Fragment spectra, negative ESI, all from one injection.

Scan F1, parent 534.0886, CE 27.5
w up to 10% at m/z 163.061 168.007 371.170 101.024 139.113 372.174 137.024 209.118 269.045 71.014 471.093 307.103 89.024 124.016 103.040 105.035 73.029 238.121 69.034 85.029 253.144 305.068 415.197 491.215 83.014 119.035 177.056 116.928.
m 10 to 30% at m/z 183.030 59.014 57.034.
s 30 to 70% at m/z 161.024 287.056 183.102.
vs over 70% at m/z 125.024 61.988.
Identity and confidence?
Level 4: C23H20NO14-.
Assigned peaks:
287.056 = C15H11O6-
269.045 = C15H9O5-
183.030 = C8H7O5-
163.061 = C6H11O5-
161.024 = C9H5O3-
137.024 = C7H5O3-
125.024 = C6H5O3-
101.024 = C4H5O3-
89.024 = C3H5O3-
71.014 = C3H3O2-
59.014 = C2H3O2-
57.034 = C3H5O-

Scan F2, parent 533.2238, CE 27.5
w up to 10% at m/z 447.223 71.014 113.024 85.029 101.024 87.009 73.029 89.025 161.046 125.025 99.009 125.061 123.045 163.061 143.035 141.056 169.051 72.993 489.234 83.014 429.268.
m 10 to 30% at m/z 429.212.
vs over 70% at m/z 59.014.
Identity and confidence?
The ion is best explained as C24H37O13-.
Assigned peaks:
447.223 = C21H35O10- loss of C3H2O3
429.212 = C21H33O9-
113.024 = C5H5O3-
101.024 = C4H5O3-
87.009 = C3H3O3-
85.029 = C4H5O2-
73.029 = C3H5O2-
71.014 = C3H3O2-
59.014 = C2H3O2-

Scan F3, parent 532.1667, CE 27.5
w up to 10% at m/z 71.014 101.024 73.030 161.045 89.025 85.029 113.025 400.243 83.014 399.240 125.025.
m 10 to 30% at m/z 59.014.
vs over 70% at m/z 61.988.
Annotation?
Precursor ion composition C22H30NO14-; no structure assigned.
Assigned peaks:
101.024 = C4H5O3-
71.014 = C3H3O2-
59.014 = C2H3O2-

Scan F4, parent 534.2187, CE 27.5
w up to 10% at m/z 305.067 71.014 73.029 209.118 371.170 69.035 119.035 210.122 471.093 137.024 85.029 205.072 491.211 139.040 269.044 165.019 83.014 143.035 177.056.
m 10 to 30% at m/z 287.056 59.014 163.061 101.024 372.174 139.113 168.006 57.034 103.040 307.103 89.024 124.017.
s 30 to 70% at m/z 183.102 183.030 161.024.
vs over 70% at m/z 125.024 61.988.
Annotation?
Formula only (level 4): ion C23H36NO13-; adduct uncertain.
Assigned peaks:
371.170 = C18H27O8-
307.103 = C12H19O9-
287.056 = C15H11O6-
209.118 = C12H17O3-
205.072 = C8H13O6-
183.102 = C10H15O3-
183.030 = C8H7O5-
168.006 = C7H4O5-•
163.061 = C6H11O5-
161.024 = C9H5O3-
139.113 = C9H15O-
139.040 = C7H7O3-
137.024 = C7H5O3-
125.024 = C6H5O3-
124.017 = C6H4O3-•
119.035 = C4H7O4-
103.040 = C4H7O3-
101.024 = C4H5O3-
89.024 = C3H5O3-
85.029 = C4H5O2-
73.029 = C3H5O2-
71.014 = C3H3O2-
69.035 = C4H5O-
59.014 = C2H3O2-
57.034 = C3H5O-

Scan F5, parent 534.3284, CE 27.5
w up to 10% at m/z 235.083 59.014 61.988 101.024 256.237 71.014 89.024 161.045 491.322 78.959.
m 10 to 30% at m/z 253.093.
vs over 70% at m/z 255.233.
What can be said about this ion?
Composition C26H48NO10-; not identified further. (p = 0.98).
Assigned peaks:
255.233 = C16H31O2-
253.093 = C9H17O8-

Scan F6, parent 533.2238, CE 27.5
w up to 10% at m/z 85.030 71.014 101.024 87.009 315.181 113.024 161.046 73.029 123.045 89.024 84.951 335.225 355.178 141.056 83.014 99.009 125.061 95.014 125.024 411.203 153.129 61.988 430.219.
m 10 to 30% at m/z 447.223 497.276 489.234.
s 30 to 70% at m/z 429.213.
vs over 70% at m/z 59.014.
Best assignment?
Composition C24H37O13-; not identified further. (p = 1.00).
Assigned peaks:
489.234 = C23H37O11- loss of CO2
447.223 = C21H35O10- loss of C3H2O3
429.213 = C21H33O9-
315.181 = C16H27O6-
113.024 = C5H5O3-
101.024 = C4H5O3-
87.009 = C3H3O3-
85.030 = C4H5O2-
71.014 = C3H3O2-
59.014 = C2H3O2-

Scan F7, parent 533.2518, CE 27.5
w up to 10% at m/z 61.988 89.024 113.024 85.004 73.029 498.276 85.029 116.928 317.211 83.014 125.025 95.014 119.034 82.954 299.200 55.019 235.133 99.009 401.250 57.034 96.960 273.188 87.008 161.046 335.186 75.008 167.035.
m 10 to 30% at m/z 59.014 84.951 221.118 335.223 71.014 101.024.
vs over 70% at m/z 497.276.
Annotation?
Ion C26H42ClO9-, likely [M+Cl]- of C26H42O9; structure open. Likely class: Prenol lipids. (p = 0.93).
Assigned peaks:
497.276 = C26H41O9- loss of HCl
335.223 = C20H31O4-
221.118 = C13H17O3-
113.024 = C5H5O3-
101.024 = C4H5O3-
89.024 = C3H5O3-
85.029 = C4H5O2-
73.029 = C3H5O2-
71.014 = C3H3O2-
59.014 = C2H3O2-

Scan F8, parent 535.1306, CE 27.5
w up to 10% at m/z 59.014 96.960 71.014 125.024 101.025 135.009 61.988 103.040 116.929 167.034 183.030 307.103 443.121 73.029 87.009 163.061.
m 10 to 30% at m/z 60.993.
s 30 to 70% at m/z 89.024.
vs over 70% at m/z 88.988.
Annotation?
Ion formula probably C21H27O16-. (p = 0.58).
Assigned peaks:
89.024 = C3H5O3-
88.988 = C2HO4-
60.993 = CHO3-
59.014 = C2H3O2-

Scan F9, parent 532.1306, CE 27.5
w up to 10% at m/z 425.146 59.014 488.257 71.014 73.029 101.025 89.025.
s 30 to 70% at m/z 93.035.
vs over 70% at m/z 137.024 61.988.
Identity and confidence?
Precursor ion composition C21H26NO15-; no structure assigned.
Assigned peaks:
425.146 = C20H25O10-
137.024 = C7H5O3-
93.035 = C6H5O-
59.014 = C2H3O2-

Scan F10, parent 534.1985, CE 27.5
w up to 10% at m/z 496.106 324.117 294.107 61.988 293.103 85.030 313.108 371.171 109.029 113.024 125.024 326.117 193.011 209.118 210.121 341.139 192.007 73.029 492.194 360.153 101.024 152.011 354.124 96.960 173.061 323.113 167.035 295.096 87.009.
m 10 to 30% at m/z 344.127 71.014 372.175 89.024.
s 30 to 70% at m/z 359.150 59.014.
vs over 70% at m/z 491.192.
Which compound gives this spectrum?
Ion C26H32NO11-, likely [M-H]- of C26H33NO11; structure open. (p = 0.96).
Assigned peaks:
491.192 = C25H31O10- loss of HNCO
371.171 = C18H27O8-
359.150 = C20H23O6-
344.127 = C19H20O6-•
341.139 = C20H21O5-
313.108 = C18H17O5-
293.103 = C15H17O6-
209.118 = C12H17O3-
125.024 = C6H5O3-
113.024 = C5H5O3-
109.029 = C6H5O2-
89.024 = C3H5O3-
85.030 = C4H5O2-
73.029 = C3H5O2-
71.014 = C3H3O2-
59.014 = C2H3O2-

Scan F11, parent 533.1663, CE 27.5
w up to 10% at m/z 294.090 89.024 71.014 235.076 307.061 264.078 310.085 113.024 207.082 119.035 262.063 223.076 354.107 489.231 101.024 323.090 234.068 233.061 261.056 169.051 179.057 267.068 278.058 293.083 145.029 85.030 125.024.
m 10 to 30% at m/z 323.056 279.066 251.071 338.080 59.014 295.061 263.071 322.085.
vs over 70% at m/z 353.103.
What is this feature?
Ion C26H29O12-, likely [M-H]- of C26H30O12; structure open. (p = 0.96).
Assigned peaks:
353.103 = C20H17O6-
338.080 = C19H14O6-•
323.056 = C18H11O6-
322.085 = C19H14O5-•
307.061 = C18H11O5-
295.061 = C17H11O5-
279.066 = C17H11O4-
263.071 = C17H11O3-
251.071 = C16H11O3-
235.076 = C16H11O2-
89.024 = C3H5O3-
71.014 = C3H3O2-
59.014 = C2H3O2-

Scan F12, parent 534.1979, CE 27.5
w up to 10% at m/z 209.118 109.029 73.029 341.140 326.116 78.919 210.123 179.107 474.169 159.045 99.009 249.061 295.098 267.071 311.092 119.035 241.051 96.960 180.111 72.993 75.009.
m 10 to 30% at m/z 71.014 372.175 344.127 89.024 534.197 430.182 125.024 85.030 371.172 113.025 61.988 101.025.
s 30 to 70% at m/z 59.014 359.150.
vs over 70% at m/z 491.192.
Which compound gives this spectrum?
Composition C26H32NO11-; not identified further. (p = 0.99).
Assigned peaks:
534.197 = precursor
491.192 = C25H31O10- loss of HNCO
371.172 = C18H27O8-
359.150 = C20H23O6-
344.127 = C19H20O6-•
341.140 = C20H21O5-
295.098 = C18H15O4-
241.051 = C14H9O4-
209.118 = C12H17O3-
179.107 = C11H15O2-
159.045 = C10H7O2-
125.024 = C6H5O3-
119.035 = C4H7O4-
113.025 = C5H5O3-
109.029 = C6H5O2-
101.025 = C4H5O3-
99.009 = C4H3O3-
89.024 = C3H5O3-
85.030 = C4H5O2-
75.009 = C2H3O3-
73.029 = C3H5O2-
72.993 = C2HO3-
71.014 = C3H3O2-
59.014 = C2H3O2-

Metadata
Study organism: Ardisia japonica
Instrument: Q Exactive
Project: Reference metabolome of Ardisia japonica, several tissues, redundant spectra removed
